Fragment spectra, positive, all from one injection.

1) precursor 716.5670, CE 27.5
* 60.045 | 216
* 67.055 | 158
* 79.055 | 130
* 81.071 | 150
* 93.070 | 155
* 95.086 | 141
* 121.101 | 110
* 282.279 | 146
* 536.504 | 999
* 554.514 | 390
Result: Composition C40H78NO9+; not identified further. Likely class: Sphingolipids.

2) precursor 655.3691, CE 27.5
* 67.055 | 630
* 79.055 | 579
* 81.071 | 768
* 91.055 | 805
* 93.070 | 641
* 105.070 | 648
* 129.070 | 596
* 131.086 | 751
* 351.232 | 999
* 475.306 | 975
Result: Composition C34H55O12+; not identified further.

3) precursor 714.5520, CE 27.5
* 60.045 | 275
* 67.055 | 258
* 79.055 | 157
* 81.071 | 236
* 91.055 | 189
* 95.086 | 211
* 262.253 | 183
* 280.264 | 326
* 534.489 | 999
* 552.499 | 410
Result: C40H76NO9+; most likely C40H75NO9 as [M+H]+. No structure assigned.

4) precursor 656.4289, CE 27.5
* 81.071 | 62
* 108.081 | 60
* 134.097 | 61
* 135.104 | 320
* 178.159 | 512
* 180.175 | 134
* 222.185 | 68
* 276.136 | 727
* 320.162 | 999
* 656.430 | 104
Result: Best formula C35H62NO8P as [M+H]+; not identified further.

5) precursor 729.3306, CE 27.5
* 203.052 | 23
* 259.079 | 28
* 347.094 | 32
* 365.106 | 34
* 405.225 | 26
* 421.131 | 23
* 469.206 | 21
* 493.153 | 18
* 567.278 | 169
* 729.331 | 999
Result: C33H54NaO16+; most likely C33H54O16 as [M+Na]+. No structure assigned.

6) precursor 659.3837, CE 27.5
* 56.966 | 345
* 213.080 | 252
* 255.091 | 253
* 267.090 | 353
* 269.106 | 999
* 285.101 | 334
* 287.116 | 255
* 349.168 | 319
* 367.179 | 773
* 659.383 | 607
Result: No confident match or formula.

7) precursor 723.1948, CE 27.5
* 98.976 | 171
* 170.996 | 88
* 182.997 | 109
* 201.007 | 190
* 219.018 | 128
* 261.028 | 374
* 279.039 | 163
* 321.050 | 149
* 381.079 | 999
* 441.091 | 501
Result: No confident match or formula.

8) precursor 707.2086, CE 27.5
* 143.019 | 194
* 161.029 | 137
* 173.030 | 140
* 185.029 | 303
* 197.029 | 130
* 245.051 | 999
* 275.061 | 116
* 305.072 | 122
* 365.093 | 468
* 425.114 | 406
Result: No annotation.

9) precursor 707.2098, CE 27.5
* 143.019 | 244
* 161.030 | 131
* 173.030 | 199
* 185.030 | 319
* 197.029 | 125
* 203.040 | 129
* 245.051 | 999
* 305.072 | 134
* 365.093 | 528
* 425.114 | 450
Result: No confident match or formula.

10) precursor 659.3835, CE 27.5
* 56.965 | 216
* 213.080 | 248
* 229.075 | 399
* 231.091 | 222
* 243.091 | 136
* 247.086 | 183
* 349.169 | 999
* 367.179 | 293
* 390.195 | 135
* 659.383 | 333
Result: Unassigned.

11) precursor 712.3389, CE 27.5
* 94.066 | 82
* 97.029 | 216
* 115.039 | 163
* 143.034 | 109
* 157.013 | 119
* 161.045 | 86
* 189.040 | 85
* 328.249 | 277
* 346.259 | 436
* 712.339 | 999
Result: Assigned ions: 346.259 C18H36NO5+, 328.249 C18H34NO4+, 157.013 C6H5O5+, 143.034 C6H7O4+, 115.039 C5H7O3+, 97.029 C5H5O2+. Composition C31H54NO17+; not identified further.

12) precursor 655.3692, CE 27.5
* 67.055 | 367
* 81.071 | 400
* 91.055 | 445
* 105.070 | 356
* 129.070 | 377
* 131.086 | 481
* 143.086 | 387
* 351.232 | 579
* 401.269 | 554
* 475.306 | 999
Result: Fragment formulas: 475.306 C28H43O6+, 351.232 C24H31O2+. Composition C34H55O12+; not identified further.

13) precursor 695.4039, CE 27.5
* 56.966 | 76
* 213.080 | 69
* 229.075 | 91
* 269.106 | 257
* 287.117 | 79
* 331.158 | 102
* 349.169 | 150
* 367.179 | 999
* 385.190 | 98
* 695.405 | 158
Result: No confident match or formula.

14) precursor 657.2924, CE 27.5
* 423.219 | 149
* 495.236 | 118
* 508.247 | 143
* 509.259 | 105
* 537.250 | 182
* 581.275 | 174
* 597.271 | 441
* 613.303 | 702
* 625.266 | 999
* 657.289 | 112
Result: C36H41N4O8+; most likely C36H40N4O8 as [M+H]+. No structure assigned. Likely class: Tetrapyrroles and derivatives.

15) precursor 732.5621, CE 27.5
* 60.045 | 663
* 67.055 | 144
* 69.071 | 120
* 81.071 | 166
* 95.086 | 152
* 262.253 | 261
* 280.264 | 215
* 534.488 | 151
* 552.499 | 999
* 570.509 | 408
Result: Peaks explained: 552.499 C34H66NO4+, 262.253 C18H32N+, 60.045 C2H6NO+. C40H78NO10+; most likely C40H77NO10 as [M+H]+. No structure assigned. Likely class: Sphingolipids.

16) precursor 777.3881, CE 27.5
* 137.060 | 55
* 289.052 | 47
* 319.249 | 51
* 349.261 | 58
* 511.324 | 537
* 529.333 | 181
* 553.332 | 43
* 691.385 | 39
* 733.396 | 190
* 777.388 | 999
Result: Unknown.

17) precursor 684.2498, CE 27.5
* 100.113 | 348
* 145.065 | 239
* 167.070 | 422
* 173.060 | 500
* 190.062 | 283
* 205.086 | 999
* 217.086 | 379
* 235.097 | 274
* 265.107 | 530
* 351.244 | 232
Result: Composition C31H42NO16+; not identified further. Likely class: Lignan glycosides.

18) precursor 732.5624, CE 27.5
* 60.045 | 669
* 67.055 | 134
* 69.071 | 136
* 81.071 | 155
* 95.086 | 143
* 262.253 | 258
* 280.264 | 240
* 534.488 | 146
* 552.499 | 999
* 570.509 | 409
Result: C40H78NO10+; most likely C40H77NO10 as [M+H]+. No structure assigned. Likely class: Sphingolipids.

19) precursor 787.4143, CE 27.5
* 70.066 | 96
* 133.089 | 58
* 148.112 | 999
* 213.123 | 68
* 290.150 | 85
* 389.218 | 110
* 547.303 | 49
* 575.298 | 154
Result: Unknown.

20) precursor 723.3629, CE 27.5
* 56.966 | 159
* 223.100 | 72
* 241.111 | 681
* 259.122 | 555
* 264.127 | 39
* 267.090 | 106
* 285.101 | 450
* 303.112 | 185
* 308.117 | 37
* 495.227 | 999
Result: No annotation.

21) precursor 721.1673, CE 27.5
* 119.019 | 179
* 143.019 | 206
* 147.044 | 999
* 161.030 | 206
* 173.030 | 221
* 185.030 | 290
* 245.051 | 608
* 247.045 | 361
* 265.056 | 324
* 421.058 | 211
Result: Unassigned.

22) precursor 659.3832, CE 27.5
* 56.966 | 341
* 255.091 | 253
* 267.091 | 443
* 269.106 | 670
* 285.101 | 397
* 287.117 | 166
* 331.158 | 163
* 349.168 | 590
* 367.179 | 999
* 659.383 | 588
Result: Unknown.

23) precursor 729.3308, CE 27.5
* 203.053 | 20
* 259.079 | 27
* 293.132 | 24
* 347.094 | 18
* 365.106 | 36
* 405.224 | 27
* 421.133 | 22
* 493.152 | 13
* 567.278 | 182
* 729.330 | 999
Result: C33H54NaO16+; most likely C33H54O16 as [M+Na]+. No structure assigned.

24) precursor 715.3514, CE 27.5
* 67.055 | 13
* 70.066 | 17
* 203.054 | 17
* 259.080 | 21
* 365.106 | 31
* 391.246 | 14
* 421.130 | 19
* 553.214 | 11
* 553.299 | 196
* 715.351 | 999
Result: Assigned ions: 553.299 C27H46NaO10+, 365.106 C12H22NaO11+, 259.080 C9H16NaO7+. C33H56NaO15+; most likely C33H56O15 as [M+Na]+. No structure assigned.

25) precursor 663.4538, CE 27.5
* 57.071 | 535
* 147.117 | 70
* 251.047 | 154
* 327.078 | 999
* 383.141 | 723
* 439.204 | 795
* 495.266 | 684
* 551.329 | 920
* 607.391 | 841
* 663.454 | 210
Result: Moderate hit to Tris(2,4-di-tert-butylphenyl)phosphate, CC(C)(C)c1ccc(OP(=O)(Oc2ccc(C(C)(C)C)cc2C(C)(C)C)Oc2ccc(C(C)(C)C)cc2C(C)(C)C)c(C(C)(C)C)c1; C42H63O4P as [M+H]+. The formula is firmer than the structure. (Organic acids and derivatives > Organic phosphoric acids and derivatives).

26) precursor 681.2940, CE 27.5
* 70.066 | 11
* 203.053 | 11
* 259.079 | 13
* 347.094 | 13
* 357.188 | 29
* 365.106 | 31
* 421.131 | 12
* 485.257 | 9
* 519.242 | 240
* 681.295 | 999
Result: Main product ions: 519.242 C22H40NaO12+, 365.106 C12H22NaO11+, 259.079 C9H16NaO7+, 203.053 C6H12NaO6+. C28H50NaO17+; most likely C28H50O17 as [M+Na]+. No structure assigned.

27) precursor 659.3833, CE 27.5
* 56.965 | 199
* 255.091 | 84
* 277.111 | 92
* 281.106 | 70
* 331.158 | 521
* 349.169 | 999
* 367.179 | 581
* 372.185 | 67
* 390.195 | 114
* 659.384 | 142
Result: Unassigned.

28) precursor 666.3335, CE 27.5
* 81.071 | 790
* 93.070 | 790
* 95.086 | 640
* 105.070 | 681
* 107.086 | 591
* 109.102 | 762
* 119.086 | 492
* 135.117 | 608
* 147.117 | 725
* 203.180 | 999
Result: Fragments: 203.180 C15H23+, 109.102 C8H13+, 93.070 C7H9+, 81.071 C6H9+. C30H52NO15+; most likely C30H48O15 as [M+NH4]+. No structure assigned.

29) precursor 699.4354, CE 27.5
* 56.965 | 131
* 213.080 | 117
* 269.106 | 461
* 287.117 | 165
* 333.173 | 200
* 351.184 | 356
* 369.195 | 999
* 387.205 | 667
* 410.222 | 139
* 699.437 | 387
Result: No confident match or formula.

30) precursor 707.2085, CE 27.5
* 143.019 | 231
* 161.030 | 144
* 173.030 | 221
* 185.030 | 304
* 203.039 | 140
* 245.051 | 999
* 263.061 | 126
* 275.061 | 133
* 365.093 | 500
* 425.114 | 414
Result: Unknown.

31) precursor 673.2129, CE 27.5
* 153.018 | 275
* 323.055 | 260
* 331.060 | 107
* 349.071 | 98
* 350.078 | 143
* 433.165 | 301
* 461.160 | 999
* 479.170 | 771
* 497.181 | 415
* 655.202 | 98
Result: Composition C33H37O15+; not identified further.

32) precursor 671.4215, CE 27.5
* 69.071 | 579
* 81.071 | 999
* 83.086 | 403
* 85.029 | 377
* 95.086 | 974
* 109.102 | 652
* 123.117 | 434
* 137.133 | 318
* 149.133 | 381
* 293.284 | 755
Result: Composition C32H63O14+; not identified further.

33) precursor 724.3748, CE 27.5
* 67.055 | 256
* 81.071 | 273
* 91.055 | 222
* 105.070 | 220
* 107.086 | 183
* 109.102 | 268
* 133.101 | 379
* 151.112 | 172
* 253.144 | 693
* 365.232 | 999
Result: Fragments: 365.232 C21H33O5+, 253.144 C14H21O4+, 133.101 C10H13+, 81.071 C6H9+. C33H58NO16+; most likely C33H54O16 as [M+NH4]+. No structure assigned.

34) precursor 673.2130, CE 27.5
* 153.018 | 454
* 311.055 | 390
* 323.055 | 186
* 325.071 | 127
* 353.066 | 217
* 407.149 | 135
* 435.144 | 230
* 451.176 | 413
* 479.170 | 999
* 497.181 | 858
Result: Main product ions: 497.181 C27H29O9+, 479.170 C27H27O8+, 153.018 C7H5O4+. Composition C33H37O15+; not identified further.

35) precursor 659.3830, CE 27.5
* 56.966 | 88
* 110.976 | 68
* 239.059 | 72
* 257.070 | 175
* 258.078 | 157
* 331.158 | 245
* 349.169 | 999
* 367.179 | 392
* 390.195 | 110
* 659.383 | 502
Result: No confident match or formula.

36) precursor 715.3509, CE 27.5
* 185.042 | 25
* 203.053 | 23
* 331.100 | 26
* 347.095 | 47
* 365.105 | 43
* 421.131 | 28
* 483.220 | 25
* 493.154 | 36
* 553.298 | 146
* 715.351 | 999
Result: C33H56NaO15+; most likely C33H56O15 as [M+Na]+. No structure assigned.

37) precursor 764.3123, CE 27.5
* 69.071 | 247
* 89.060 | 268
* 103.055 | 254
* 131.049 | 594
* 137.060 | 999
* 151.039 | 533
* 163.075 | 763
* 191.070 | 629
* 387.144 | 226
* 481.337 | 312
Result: C37H50NO16+; most likely C37H46O16 as [M+NH4]+. No structure assigned. Likely class: Lignan glycosides.

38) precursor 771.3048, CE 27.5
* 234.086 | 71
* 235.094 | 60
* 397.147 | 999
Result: Peaks explained: 397.147 C17H26NaO9+, 235.094 C11H16NaO4+. Composition C34H52NaO18+; not identified further.

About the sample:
Study organism: Broussonetia papyrifera
MS platform: Q Exactive
Project: Reference metabolome of Broussonetia papyrifera, several tissues, redundant spectra removed
